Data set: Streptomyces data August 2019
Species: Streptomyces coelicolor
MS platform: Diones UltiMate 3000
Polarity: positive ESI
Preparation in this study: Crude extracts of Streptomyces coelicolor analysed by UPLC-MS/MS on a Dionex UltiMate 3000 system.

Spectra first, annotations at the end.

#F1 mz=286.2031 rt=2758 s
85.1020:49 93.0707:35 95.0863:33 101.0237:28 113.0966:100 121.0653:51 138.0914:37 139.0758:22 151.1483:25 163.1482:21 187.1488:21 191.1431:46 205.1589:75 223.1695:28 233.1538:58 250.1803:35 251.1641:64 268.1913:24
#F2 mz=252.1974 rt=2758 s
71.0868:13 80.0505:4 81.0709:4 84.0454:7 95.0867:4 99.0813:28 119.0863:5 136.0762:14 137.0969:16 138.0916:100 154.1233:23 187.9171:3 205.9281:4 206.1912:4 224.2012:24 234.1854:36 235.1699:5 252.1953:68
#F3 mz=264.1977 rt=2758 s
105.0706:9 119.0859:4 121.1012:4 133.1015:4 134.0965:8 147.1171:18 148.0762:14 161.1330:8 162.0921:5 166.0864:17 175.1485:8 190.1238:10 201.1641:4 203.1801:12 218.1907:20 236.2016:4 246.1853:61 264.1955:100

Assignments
F1 (286.2031): The ion is C15H28NO4+.
Peak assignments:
  m/z 85.1020 C6H13+
  m/z 93.0707 C7H9+
  m/z 95.0863 C7H11+
  m/z 101.0237 C4H5O3+
  m/z 113.0966 C7H13O+
  m/z 121.0653 C8H9O+
  m/z 138.0914 C8H12NO+
  m/z 139.0758 C8H11O2+
  m/z 151.1483 C11H19+
  m/z 163.1482 C12H19+
  m/z 187.1488 C14H19+ loss of CH9NO4
  m/z 191.1431 C13H19O+ loss of C2H9NO3
  m/z 205.1589 C14H21O+ loss of CH7NO3
  m/z 223.1695 C14H23O2+ loss of CH5NO2
  m/z 233.1538 C15H21O2+ loss of 2 H2O + NH3
  m/z 250.1803 C15H24NO2+ loss of 2 H2O
  m/z 251.1641 C15H23O3+ loss of H2O + NH3
  m/z 268.1913 C15H26NO3+ loss of H2O
F2 (252.1974): The ion is C15H26NO2+.
Peak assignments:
  m/z 84.0454 C4H6NO+
  m/z 99.0813 C6H11O+
  m/z 119.0863 C9H11+
  m/z 136.0762 C8H10NO+
  m/z 137.0969 C9H13O+
  m/z 138.0916 C8H12NO+
  m/z 154.1233 C9H16NO+ loss of C6H10O
  m/z 224.2012 C14H26NO+ loss of CO
  m/z 234.1854 C15H24NO+ loss of H2O
  m/z 235.1699 C15H23O2+ loss of NH3
  m/z 252.1953 C15H26NO2+ (precursor)
F3 (264.1977): C16H26NO2+; most likely C16H25NO2 as [M+H]+. No structure assigned.
Peak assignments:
  m/z 105.0706 C8H9+
  m/z 119.0859 C9H11+
  m/z 121.1012 C9H13+
  m/z 133.1015 C10H13+
  m/z 134.0965 C9H12N+
  m/z 147.1171 C11H15+
  m/z 148.0762 C9H10NO+
  m/z 161.1330 C12H17+
  m/z 162.0921 C10H12NO+
  m/z 166.0864 C9H12NO2+ loss of C7H14
  m/z 175.1485 C13H19+ loss of C3H7NO2
  m/z 190.1238 C12H16NO+ loss of C4H10O
  m/z 201.1641 C15H21+ loss of CH5NO2
  m/z 203.1801 C15H23+ loss of CH3NO2
  m/z 218.1907 C15H24N+ loss of CH2O2
  m/z 236.2016 C15H26NO+ loss of CO
  m/z 246.1853 C16H24NO+ loss of H2O
  m/z 264.1955 C16H26NO2+ (precursor)
